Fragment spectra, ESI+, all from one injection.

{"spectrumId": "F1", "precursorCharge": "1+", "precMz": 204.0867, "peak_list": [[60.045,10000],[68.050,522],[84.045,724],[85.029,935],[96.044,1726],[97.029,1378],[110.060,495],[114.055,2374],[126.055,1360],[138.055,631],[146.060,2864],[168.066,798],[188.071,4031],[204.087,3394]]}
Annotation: Ion formula C8H14NO5+; adduct and structure open. Eluted at 62 s.
Peak formulas, by exact mass: 204.087 C8H14NO5+ precursor; 168.066 C8H10NO3+ (loss of 2 H2O); 138.055 C7H8NO2+ (loss of CH6O3); 126.055 C6H8NO2+ (loss of C2H6O3); 114.055 C5H8NO2+ (loss of C3H6O3); 110.060 C6H8NO+ (loss of C2H6O4); 97.029 C5H5O2+; 96.044 C5H6NO+; 85.029 C4H5O2+; 84.045 C4H6NO+; 68.050 C4H6N+; 60.045 C2H6NO+

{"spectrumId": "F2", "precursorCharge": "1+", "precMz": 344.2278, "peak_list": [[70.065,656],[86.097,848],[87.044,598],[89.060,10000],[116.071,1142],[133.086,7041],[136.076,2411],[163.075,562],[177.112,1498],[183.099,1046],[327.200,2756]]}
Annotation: Ion formula C14H34NO8+; adduct and structure open. Eluted at 56 s.
Peak formulas, by exact mass: 327.200 C14H31O8+ (loss of NH3); 177.112 C8H17O4+; 163.075 C10H11O2+; 133.086 C6H13O3+; 89.060 C4H9O2+; 87.044 C4H7O2+

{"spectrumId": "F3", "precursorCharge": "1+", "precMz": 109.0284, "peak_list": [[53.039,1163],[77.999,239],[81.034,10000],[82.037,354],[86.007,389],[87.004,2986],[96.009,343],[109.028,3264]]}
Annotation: Ion formula C6H5O2+; adduct and structure open. Possibly formed in the source. Eluted at 63 s.
Peak formulas, by exact mass: 109.028 C6H5O2+ precursor; 81.034 C5H5O+ (loss of CO); 53.039 C4H5+ (loss of C2O2)

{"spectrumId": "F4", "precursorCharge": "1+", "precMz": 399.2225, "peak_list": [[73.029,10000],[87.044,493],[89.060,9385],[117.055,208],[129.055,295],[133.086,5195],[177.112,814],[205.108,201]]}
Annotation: C17H35O10+; most likely C17H34O10 as [M+H]+. No structure assigned. Eluted at 55 s.
Peak formulas, by exact mass: 177.112 C8H17O4+; 133.086 C6H13O3+; 89.060 C4H9O2+; 87.044 C4H7O2+; 73.029 C3H5O2+
Structure candidates for C17H34O10 [M+H]+, most likely first: O=COCCOCCOCCOCCOCCOCCOCCOCCO (in silico) 0.17; O=C(O)CCOCCOCCOCCOCCOCCOCCOCCO 0.15; other 0.68

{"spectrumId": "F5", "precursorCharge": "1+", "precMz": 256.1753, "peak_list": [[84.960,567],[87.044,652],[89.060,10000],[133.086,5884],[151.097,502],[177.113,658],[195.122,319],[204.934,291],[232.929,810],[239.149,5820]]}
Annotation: [M+NH4]+ of C10H22O6: pentaethylene glycol, OCCOCCOCCOCCOCCO. Eluted at 62 s.
Peak formulas, by exact mass: 239.149 C10H23O6+ (loss of NH3); 177.113 C8H17O4+ (loss of C2H9NO2); 151.097 C6H15O4+; 133.086 C6H13O3+; 89.060 C4H9O2+; 87.044 C4H7O2+
Structure candidates for C10H22O6 [M+NH4]+, most likely first: pentaethylene glycol, OCCOCCOCCOCCOCCO 0.91; other 0.09

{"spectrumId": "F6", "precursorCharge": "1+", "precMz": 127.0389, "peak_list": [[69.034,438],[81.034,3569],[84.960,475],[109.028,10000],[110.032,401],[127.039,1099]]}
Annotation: Ion formula C6H7O3+; adduct and structure open. Eluted at 68 s.
Peak formulas, by exact mass: 127.039 C6H7O3+ precursor; 109.028 C6H5O2+ (loss of H2O); 81.034 C5H5O+ (loss of CH2O2); 69.034 C4H5O+ (loss of C2H2O2)

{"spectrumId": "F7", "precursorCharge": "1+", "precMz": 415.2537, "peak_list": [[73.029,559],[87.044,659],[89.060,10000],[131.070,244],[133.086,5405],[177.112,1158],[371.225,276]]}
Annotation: Formula C18H38O10, ion [M+H]+. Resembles Nonaethylene glycol (C(COCCOCCOCCO)OCCOCCOCCOCCOCCO) but not peak for peak; possibly an isomer. Eluted at 56 s.
Peak formulas, by exact mass: 177.112 C8H17O4+; 133.086 C6H13O3+; 131.070 C6H11O3+; 89.060 C4H9O2+; 87.044 C4H7O2+

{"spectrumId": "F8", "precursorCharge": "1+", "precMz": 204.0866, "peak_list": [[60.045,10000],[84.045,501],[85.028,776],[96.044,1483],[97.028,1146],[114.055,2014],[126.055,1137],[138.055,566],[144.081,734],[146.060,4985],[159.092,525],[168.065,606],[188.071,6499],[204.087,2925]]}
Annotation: Ion formula C8H14NO5+; adduct and structure open. Eluted at 51 s.
Peak formulas, by exact mass: 204.087 C8H14NO5+ precursor; 168.065 C8H10NO3+ (loss of 2 H2O); 138.055 C7H8NO2+ (loss of CH6O3); 126.055 C6H8NO2+ (loss of C2H6O3); 114.055 C5H8NO2+ (loss of C3H6O3); 97.028 C5H5O2+; 96.044 C5H6NO+; 85.028 C4H5O2+; 84.045 C4H6NO+; 60.045 C2H6NO+

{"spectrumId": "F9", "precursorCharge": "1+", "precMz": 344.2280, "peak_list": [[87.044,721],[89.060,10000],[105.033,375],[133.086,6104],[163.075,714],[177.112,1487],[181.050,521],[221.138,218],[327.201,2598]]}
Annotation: [M+NH4]+ of C14H30O8: heptaethylene glycol, OCCOCCOCCOCCOCCOCCOCCO. Eluted at 66 s.
Peak formulas, by exact mass: 327.201 C14H31O8+ (loss of NH3); 177.112 C8H17O4+; 163.075 C10H11O2+; 133.086 C6H13O3+; 89.060 C4H9O2+; 87.044 C4H7O2+
Structure candidates for C14H30O8 [M+NH4]+, most likely first: heptaethylene glycol, OCCOCCOCCOCCOCCOCCOCCO 0.95; other 0.05

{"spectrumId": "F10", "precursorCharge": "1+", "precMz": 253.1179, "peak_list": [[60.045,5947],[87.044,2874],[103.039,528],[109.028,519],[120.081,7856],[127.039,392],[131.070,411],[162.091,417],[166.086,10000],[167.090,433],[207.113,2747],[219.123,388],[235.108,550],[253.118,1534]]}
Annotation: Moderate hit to Ser-phe, NC(CO)C(=O)NC(Cc1ccccc1)C(=O)O; C12H16N2O4 as [M+H]+. The formula is firmer than the structure. Eluted at 51 s.
Peak formulas, by exact mass: 253.118 C12H17N2O4+ precursor; 235.108 C12H15N2O3+ (loss of H2O); 207.113 C11H15N2O2+ (loss of CH2O2); 166.086 C9H12NO2+ (loss of C3H5NO2); 162.091 C10H12NO+ (loss of C2H5NO3); 120.081 C8H10N+; 60.045 C2H6NO+

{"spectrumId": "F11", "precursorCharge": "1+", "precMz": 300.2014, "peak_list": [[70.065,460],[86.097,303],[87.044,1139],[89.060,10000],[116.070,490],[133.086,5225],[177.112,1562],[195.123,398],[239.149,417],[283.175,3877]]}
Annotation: [M+NH4]+ of C12H26O7: Hexaethylene glycol, OCCOCCOCCOCCOCCOCCO. Class: Organooxygen compounds. Eluted at 60 s.
Peak formulas, by exact mass: 283.175 C12H27O7+ (loss of NH3); 239.149 C10H23O6+ (loss of C2H7NO); 133.086 C6H13O3+; 89.060 C4H9O2+; 87.044 C4H7O2+
Structure candidates for C12H26O7 [M+NH4]+, most likely first: Hexaethylene glycol, OCCOCCOCCOCCOCCOCCO 0.94; other 0.06

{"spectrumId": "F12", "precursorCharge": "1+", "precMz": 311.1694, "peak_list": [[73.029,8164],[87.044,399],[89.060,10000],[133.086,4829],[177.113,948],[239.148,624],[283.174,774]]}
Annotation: C13H27O8+; most likely C13H26O8 as [M+H]+. No structure assigned. Eluted at 55 s.
Peak formulas, by exact mass: 283.174 C12H27O7+ (loss of CO); 239.148 C10H23O6+ (loss of C3H4O2); 177.113 C8H17O4+; 133.086 C6H13O3+; 89.060 C4H9O2+; 73.029 C3H5O2+
Structure candidates for C13H26O8 [M+H]+, most likely first: O=COCCOCCOCCOCCOCCOCCO 0.58; O=C(O)CCOCCOCCOCCOCCOCCO 0.03; other 0.39

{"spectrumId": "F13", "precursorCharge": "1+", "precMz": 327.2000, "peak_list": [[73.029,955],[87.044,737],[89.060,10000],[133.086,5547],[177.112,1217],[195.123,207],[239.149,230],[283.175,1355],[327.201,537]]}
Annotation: Ion formula C14H31O8+; adduct and structure open. Eluted at 54 s.
Peak formulas, by exact mass: 327.201 C14H31O8+ precursor; 283.175 C12H27O7+ (loss of C2H4O); 177.112 C8H17O4+; 133.086 C6H13O3+; 89.060 C4H9O2+; 87.044 C4H7O2+; 73.029 C3H5O2+

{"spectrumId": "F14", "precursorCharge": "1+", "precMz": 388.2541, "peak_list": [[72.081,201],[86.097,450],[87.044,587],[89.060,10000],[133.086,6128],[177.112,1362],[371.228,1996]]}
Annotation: [M+NH4]+ of C16H34O9: Octaethylene glycol, OCCOCCOCCOCCOCCOCCOCCOCCO. Eluted at 50 s.
Peak formulas, by exact mass: 371.228 C16H35O9+ (loss of NH3); 177.112 C8H17O4+; 133.086 C6H13O3+; 89.060 C4H9O2+; 87.044 C4H7O2+
Structure candidates for C16H34O9 [M+NH4]+, most likely first: Octaethylene glycol, OCCOCCOCCOCCOCCOCCOCCOCCO 0.90; other 0.10

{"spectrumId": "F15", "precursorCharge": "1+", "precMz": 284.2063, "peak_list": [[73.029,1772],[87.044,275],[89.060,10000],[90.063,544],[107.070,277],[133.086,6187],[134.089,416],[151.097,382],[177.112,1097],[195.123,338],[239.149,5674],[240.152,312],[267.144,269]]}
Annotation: C12H30NO6+; most likely C12H26O6 as [M+NH4]+. No structure assigned. Eluted at 59 s.
Peak formulas, by exact mass: 239.149 C10H23O6+ (loss of C2H7N); 133.086 C6H13O3+; 89.060 C4H9O2+; 73.029 C3H5O2+
Structure candidates for C12H26O6 [M+NH4]+, most likely first: 3,6,9,12,15-Pentaoxaheptadecan-1-ol, CCOCCOCCOCCOCCOCCO 0.54; other 0.46

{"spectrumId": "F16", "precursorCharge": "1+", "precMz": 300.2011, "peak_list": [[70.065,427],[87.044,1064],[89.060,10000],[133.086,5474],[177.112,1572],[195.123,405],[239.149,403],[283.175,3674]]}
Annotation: [M+NH4]+ of C12H26O7: Hexaethylene glycol, OCCOCCOCCOCCOCCOCCO. Class: Organooxygen compounds. Eluted at 49 s.
Peak formulas, by exact mass: 283.175 C12H27O7+ (loss of NH3); 239.149 C10H23O6+ (loss of C2H7NO); 195.123 C8H19O5+; 133.086 C6H13O3+; 89.060 C4H9O2+; 87.044 C4H7O2+
Structure candidates for C12H26O7 [M+NH4]+, most likely first: Hexaethylene glycol, OCCOCCOCCOCCOCCOCCO 0.94; other 0.06

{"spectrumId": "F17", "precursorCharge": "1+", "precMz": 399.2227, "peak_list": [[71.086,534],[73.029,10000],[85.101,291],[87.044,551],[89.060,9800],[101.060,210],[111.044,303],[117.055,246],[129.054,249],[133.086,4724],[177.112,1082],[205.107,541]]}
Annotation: C17H35O10+; most likely C17H34O10 as [M+H]+. No structure assigned. Eluted at 66 s.
Peak formulas, by exact mass: 205.107 C9H17O5+; 177.112 C8H17O4+; 133.086 C6H13O3+; 89.060 C4H9O2+; 87.044 C4H7O2+; 73.029 C3H5O2+; 71.086 C5H11+
Structure candidates for C17H34O10 [M+H]+, most likely first: O=COCCOCCOCCOCCOCCOCCOCCOCCO (in silico) 0.17; O=C(O)CCOCCOCCOCCOCCOCCOCCOCCO 0.15; other 0.68

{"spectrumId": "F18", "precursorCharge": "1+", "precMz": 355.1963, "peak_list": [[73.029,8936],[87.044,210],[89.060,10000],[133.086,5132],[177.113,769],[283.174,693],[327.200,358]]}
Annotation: C15H31O9+; most likely C15H30O9 as [M+H]+. No structure assigned. Eluted at 49 s.
Peak formulas, by exact mass: 177.113 C8H17O4+; 133.086 C6H13O3+; 89.060 C4H9O2+; 73.029 C3H5O2+
Structure candidates for C15H30O9 [M+H]+, most likely first: O=COCCOCCOCCOCCOCCOCCOCCO (in silico) 0.22; other 0.78

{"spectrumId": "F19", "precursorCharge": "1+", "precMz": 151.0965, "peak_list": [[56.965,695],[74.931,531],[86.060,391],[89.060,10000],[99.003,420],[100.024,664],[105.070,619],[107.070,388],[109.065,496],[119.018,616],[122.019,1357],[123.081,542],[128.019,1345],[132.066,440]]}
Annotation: C6H15O4+; most likely C6H14O4 as [M+H]+. No structure assigned. Eluted at 71 s.
Peak formulas, by exact mass: 89.060 C4H9O2+ (loss of C2H6O2)
Structure candidates for C6H14O4 [M+H]+, most likely first: Triethylene glycol, OCCOCCOCCO 0.54; other 0.46

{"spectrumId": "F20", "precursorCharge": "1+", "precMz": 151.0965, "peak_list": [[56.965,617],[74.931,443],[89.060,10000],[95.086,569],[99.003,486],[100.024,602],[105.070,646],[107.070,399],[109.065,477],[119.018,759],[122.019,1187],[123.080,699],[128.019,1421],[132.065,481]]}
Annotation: C6H15O4+; most likely C6H14O4 as [M+H]+. No structure assigned. Eluted at 60 s.
Peak formulas, by exact mass: 89.060 C4H9O2+ (loss of C2H6O2)
Structure candidates for C6H14O4 [M+H]+, most likely first: Triethylene glycol, OCCOCCOCCO 0.54; other 0.46

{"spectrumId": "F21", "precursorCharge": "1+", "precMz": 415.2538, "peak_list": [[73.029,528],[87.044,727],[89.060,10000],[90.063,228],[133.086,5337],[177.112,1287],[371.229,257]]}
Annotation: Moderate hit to Nonaethylene glycol, OCCOCCOCCOCCOCCOCCOCCOCCOCCO; C18H38O10 as [M+H]+. The formula is firmer than the structure. Eluted at 67 s.
Peak formulas, by exact mass: 371.229 C16H35O9+ (loss of C2H4O); 177.112 C8H17O4+; 133.086 C6H13O3+; 89.060 C4H9O2+; 87.044 C4H7O2+

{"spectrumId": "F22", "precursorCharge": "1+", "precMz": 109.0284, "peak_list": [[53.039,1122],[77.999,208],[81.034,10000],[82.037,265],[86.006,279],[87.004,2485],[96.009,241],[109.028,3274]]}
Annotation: Ion formula C6H5O2+; adduct and structure open. Possibly formed in the source. Eluted at 52 s.
Peak formulas, by exact mass: 109.028 C6H5O2+ precursor; 81.034 C5H5O+ (loss of CO); 53.039 C4H5+ (loss of C2O2)

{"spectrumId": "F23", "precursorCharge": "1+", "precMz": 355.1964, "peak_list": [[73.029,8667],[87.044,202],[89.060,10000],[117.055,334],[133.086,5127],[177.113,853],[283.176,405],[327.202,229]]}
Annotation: C15H31O9+; most likely C15H30O9 as [M+H]+. No structure assigned. Class: Carboxylic acids and derivatives. Eluted at 60 s.
Peak formulas, by exact mass: 283.176 C12H27O7+ (loss of C3H4O2); 177.113 C8H17O4+; 133.086 C6H13O3+; 89.060 C4H9O2+; 73.029 C3H5O2+
Structure candidates for C15H30O9 [M+H]+, most likely first: O=COCCOCCOCCOCCOCCOCCOCCO (in silico) 0.22; other 0.78

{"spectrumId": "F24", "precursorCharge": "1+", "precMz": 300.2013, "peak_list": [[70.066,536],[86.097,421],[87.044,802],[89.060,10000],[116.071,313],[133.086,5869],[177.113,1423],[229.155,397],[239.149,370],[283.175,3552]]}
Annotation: [M+NH4]+ of C12H26O7: Hexaethylene glycol, OCCOCCOCCOCCOCCOCCO. Eluted at 71 s.
Peak formulas, by exact mass: 283.175 C12H27O7+ (loss of NH3); 133.086 C6H13O3+; 89.060 C4H9O2+; 87.044 C4H7O2+
Structure candidates for C12H26O7 [M+NH4]+, most likely first: Hexaethylene glycol, OCCOCCOCCOCCOCCOCCO 0.94; other 0.06

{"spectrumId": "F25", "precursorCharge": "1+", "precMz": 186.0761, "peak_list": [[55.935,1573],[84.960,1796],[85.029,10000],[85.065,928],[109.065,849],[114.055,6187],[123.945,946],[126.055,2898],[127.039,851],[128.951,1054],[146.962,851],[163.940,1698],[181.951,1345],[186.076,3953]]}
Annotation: Ion formula C8H12NO4+; adduct and structure open. Eluted at 63 s.
Peak formulas, by exact mass: 186.076 C8H12NO4+ precursor; 127.039 C6H7O3+ (loss of C2H5NO); 126.055 C6H8NO2+ (loss of C2H4O2); 114.055 C5H8NO2+ (loss of C3H4O2); 109.065 C7H9O+ (loss of CH3NO3); 85.065 C5H9O+; 85.029 C4H5O2+

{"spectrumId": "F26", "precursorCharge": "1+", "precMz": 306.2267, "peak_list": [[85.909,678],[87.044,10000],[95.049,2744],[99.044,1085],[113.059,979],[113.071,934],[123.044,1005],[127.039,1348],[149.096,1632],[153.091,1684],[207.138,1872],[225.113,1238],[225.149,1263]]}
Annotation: Tentative composition C15H32NO5+. This ion alone may not settle the call. Eluted at 70 s.
Peak formulas, by exact mass: 225.149 C13H21O3+ (loss of C2H11NO2); 207.138 C13H19O2+ (loss of C2H13NO3); 153.091 C9H13O2+; 149.096 C10H13O+; 127.039 C6H7O3+; 123.044 C7H7O2+; 113.059 C6H9O2+; 99.044 C5H7O2+; 95.049 C6H7O+; 87.044 C4H7O2+

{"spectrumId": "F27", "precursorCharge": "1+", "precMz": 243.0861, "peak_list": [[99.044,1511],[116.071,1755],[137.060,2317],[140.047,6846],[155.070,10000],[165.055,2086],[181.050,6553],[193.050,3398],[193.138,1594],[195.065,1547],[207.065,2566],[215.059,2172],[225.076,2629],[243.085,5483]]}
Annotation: C11H15O6+; most likely C11H14O6 as [M+H]+. No structure assigned. Eluted at 66 s.
Peak formulas, by exact mass: 243.085 C11H15O6+ precursor; 225.076 C11H13O5+ (loss of H2O); 207.065 C11H11O4+ (loss of 2 H2O); 195.065 C10H11O4+ (loss of CH4O2); 193.050 C10H9O4+ (loss of CH6O2); 181.050 C9H9O4+ (loss of C2H6O2); 165.055 C9H9O3+ (loss of C2H6O3); 155.070 C8H11O3+ (loss of C3H4O3); 140.047 C7H8O3+•; 137.060 C8H9O2+; 99.044 C5H7O2+
Structure candidates for C11H14O6 [M+H]+, most likely first: 2,3-dihydroxy-1-(4-hydroxy-3,5-dimethoxyphenyl)propan-1-one, COc1cc(C(=O)C(O)CO)cc(OC)c1O 0.48; methyl 2-hydroxy-2-(4-hydroxy-3,5-dimethoxyphenyl)acetate, COC(=O)C(O)c1cc(OC)c(O)c(OC)c1 0.04; other 0.48

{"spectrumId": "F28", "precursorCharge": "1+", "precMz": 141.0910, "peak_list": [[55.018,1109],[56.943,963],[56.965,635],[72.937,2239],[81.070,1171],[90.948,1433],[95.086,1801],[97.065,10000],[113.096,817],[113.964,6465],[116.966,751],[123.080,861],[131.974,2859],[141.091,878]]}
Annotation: Ion formula C8H13O2+; adduct and structure open. Eluted at 65 s.
Peak formulas, by exact mass: 141.091 C8H13O2+ precursor; 123.080 C8H11O+ (loss of H2O); 113.096 C7H13O+ (loss of CO); 97.065 C6H9O+ (loss of C2H4O); 95.086 C7H11+ (loss of CH2O2); 81.070 C6H9+ (loss of C2H4O2); 55.018 C3H3O+ (loss of C5H10O)
Structure candidates for C8H12O2 [M+H]+, most likely first: ethenyl hex-2-enoate, C=COC(=O)C=CCCC 0.23; 6-ethenoxyhex-1-en-3-one, C=COCCCC(=O)C=C 0.07; CCCC=CC(=O)CC=O (in silico) 0.05; 5-oxooct-6-enal, CC=CC(=O)CCCC=O 0.04; ethenyl 4-methylpent-2-enoate, C=COC(=O)C=CC(C)C 0.04; other 0.57

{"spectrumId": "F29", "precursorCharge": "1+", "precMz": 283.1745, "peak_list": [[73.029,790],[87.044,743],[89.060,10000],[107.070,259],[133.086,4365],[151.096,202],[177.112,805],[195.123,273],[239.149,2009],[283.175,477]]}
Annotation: Putatively Hexaethylene glycol (C12H26O7, [M+H]+): OCCOCCOCCOCCOCCOCCO A positional isomer or stereoisomer could give the same spectrum. Eluted at 53 s.
Peak formulas, by exact mass: 283.175 C12H27O7+ precursor; 239.149 C10H23O6+ (loss of C2H4O); 195.123 C8H19O5+ (loss of C4H8O2); 177.112 C8H17O4+; 151.096 C6H15O4+; 133.086 C6H13O3+; 89.060 C4H9O2+; 87.044 C4H7O2+

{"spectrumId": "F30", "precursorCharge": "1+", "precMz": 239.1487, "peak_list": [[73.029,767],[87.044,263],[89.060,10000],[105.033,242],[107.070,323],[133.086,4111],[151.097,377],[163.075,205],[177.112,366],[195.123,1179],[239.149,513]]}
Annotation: Ion formula C10H23O6+; adduct and structure open. Possibly formed in the source. Eluted at 52 s.
Peak formulas, by exact mass: 239.149 C10H23O6+ precursor; 195.123 C8H19O5+ (loss of C2H4O); 133.086 C6H13O3+; 89.060 C4H9O2+; 73.029 C3H5O2+

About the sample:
Source given for the study: environmental samples
MS platform: Q Exactive
Preparation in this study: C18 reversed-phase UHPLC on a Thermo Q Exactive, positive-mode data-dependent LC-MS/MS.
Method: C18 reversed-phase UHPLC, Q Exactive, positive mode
Project: EMP 500 Metabolomics
Keywords: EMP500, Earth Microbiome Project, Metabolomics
